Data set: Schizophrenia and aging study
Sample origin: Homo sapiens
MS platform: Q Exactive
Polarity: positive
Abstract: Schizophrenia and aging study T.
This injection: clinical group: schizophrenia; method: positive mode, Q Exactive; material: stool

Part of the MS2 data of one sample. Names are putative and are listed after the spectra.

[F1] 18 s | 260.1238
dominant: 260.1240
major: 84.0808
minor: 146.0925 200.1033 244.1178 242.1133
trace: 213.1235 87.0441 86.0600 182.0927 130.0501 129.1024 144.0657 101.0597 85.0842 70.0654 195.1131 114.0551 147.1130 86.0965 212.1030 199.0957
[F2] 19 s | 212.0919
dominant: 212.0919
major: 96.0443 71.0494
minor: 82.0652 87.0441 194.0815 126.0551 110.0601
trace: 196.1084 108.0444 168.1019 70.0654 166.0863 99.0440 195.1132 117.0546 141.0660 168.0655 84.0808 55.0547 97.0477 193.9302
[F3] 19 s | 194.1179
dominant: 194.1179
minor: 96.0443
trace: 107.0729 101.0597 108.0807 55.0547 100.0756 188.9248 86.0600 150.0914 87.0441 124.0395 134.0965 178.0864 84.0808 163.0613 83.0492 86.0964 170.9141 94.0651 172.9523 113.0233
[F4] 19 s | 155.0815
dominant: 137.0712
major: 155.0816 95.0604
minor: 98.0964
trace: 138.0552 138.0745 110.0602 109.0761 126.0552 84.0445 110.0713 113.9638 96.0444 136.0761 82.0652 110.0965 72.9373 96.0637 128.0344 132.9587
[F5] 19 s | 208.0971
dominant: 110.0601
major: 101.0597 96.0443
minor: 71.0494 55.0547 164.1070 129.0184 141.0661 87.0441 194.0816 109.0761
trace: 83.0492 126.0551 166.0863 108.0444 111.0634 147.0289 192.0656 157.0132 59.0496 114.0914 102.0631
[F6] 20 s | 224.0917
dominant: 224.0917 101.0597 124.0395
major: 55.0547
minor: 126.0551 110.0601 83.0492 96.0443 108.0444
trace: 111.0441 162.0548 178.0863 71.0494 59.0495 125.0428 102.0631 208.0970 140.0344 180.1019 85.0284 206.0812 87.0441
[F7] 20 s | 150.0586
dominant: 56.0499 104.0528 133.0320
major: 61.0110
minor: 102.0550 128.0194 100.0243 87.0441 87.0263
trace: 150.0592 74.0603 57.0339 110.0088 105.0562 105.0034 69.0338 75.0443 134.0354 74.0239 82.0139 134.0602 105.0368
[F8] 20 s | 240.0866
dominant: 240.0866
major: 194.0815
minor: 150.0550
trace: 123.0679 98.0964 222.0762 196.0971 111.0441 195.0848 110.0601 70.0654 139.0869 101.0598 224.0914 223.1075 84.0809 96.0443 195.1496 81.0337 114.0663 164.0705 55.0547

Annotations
F1 (260.1238): Tentative composition C10H18N3O5+.
F2 (212.0919): Composition C10H14NO4+; not identified further.
F3 (194.1179): Composition C11H16NO2+; not identified further.
F4 (155.0815): C7H11N2O2+; most likely C7H10N2O2 as [M+H]+. No structure assigned.
Structure candidates for C7H10N2O2 [M+H]+, most likely first: 0.13 3-(1-methylimidazol-4-yl)propanoic acid, Cn1cnc(CCC(=O)O)c1; 0.87 other
F5 (208.0971): Composition C11H14NO3+; not identified further.
F6 (224.0917): C11H14NO4+; most likely C11H14NO4 as [M]+. No structure assigned.
Structure candidates for C11H14NO4 [M]+, most likely first: 0.16 O=C(O)CCCC[n+]1cccc(C(=O)O)c1 (in silico); 0.84 other
F7 (150.0586): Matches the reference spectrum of Methionine. Formula C5H11NO2S, ion [M+H]+, structure CSCCC(N)C(=O)O. Compound class: Carboxylic acids and derivatives.
F8 (240.0866): Composition C11H14NO5+; not identified further.
